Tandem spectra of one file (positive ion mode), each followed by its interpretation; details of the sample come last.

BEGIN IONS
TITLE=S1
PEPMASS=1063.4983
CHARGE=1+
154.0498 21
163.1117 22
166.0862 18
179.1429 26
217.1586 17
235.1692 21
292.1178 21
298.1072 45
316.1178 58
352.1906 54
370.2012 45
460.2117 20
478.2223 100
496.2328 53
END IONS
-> Composition C56H75N2O18+; not identified further. This ion alone may not settle the call. Confidence 0.91. tR 5.4 min.
Fragment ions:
- 154.0498: C7H8NO3+
- 163.1117: C11H15O+
- 166.0862: C9H12NO2+
- 179.1429: C12H19O+
- 217.1586: C15H21O+
- 235.1692: C15H23O2+
- 292.1178: C15H18NO5+
- 298.1072: C17H16NO4+
- 316.1178: C17H18NO5+
- 352.1906: C22H26NO3+
- 370.2012: C22H28NO4+
- 460.2117: C28H30NO5+
- 478.2223: C28H32NO6+
- 496.2328: C28H34NO7+

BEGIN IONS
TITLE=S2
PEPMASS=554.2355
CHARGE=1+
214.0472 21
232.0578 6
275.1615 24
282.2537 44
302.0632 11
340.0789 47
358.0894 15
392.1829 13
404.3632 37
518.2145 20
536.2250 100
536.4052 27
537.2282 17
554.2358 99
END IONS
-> Likely formula C28H37NO9 ([M+Na]+, ion C28H37NNaO9+). Confidence 0.95. tR 5.3 min.
Fragment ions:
- 214.0472: C10H9NNaO3+
- 232.0578: C10H11NNaO4+
- 275.1615: C15H24NaO3+
- 302.0632: C13H13NNaO6+
- 340.0789: C16H15NNaO6+
- 358.0894: C16H17NNaO7+ (C12H20O2 lost)
- 392.1829: C22H27NNaO4+ (C6H10O5 lost)
- 536.2250: C28H35NNaO8+ (H2O lost)
- 554.2358: precursor

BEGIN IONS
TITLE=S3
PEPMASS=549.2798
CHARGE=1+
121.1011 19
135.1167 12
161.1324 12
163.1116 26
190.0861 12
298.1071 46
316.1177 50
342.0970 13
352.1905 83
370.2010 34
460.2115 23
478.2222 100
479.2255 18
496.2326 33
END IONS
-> Likely formula C28H37NO9 ([M+NH4]+, ion C28H41N2O9+). Confidence 0.96. tR 5.3 min.
Fragment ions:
- 121.1011: C9H13+
- 135.1167: C10H15+
- 161.1324: C12H17+
- 163.1116: C11H15O+
- 190.0861: C11H12NO2+
- 298.1071: C17H16NO4+
- 316.1177: C17H18NO5+
- 352.1905: C22H26NO3+ (C6H15NO6 lost)
- 370.2010: C22H28NO4+ (C6H13NO5 lost)
- 460.2115: C28H30NO5+ (H11NO4 lost)
- 478.2222: C28H32NO6+ (H9NO3 lost)
- 496.2326: C28H34NO7+ (2 H2O + NH3 lost)

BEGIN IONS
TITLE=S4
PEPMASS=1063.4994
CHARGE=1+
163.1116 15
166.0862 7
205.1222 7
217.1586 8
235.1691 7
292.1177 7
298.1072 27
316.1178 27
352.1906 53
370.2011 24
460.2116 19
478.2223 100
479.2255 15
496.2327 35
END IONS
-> Composition C56H75N2O18+; not identified further. This ion alone may not settle the call. Confidence 0.93. tR 5.3 min.
Fragment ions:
- 163.1116: C11H15O+
- 166.0862: C9H12NO2+
- 205.1222: C13H17O2+
- 217.1586: C15H21O+
- 235.1691: C15H23O2+
- 292.1177: C15H18NO5+
- 298.1072: C17H16NO4+
- 316.1178: C17H18NO5+
- 352.1906: C22H26NO3+
- 370.2011: C22H28NO4+
- 460.2116: C28H30NO5+
- 478.2223: C28H32NO6+
- 496.2327: C28H34NO7+

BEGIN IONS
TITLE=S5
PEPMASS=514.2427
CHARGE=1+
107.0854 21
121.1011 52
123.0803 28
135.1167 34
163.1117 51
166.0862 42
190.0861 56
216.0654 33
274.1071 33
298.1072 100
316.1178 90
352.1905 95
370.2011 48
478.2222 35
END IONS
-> Likely formula C28H35NO8 ([M+H]+, ion C28H36NO8+). Confidence 0.97. tR 5.4 min.
Chance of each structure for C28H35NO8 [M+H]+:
- CCC1C=CC(O)C(C)OC(=O)C(C)=CCC(=O)Nc2cc(O)cc3c2OC2(CC1)CC(=O)C(C)C3O2: 10%
- CCC1C=CC(C(C)O)OC(=O)C(C)=CCC(=O)Nc2cc(O)cc3c2OC2(CC1)CC(=O)C(C)C3O2: 4%
- something else: 86%
Fragment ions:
- 107.0854: C8H11+
- 121.1011: C9H13+
- 123.0803: C8H11O+
- 135.1167: C10H15+
- 163.1117: C11H15O+
- 166.0862: C9H12NO2+
- 190.0861: C11H12NO2+
- 216.0654: C12H10NO3+
- 274.1071: C15H16NO4+
- 298.1072: C17H16NO4+
- 316.1178: C17H18NO5+ (C11H18O3 lost)
- 352.1905: C22H26NO3+ (C6H10O5 lost)
- 370.2011: C22H28NO4+ (C6H8O4 lost)
- 478.2222: C28H32NO6+ (2 H2O lost)

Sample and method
Source: Streptomyces sp.
Acquired on: Q Exactive
Run details: method: C18 reversed phase, positive mode DDA, Q Exactive; medium: ISP-2 agar; time: 14 days; material: culture extract; extract: methanol
Project: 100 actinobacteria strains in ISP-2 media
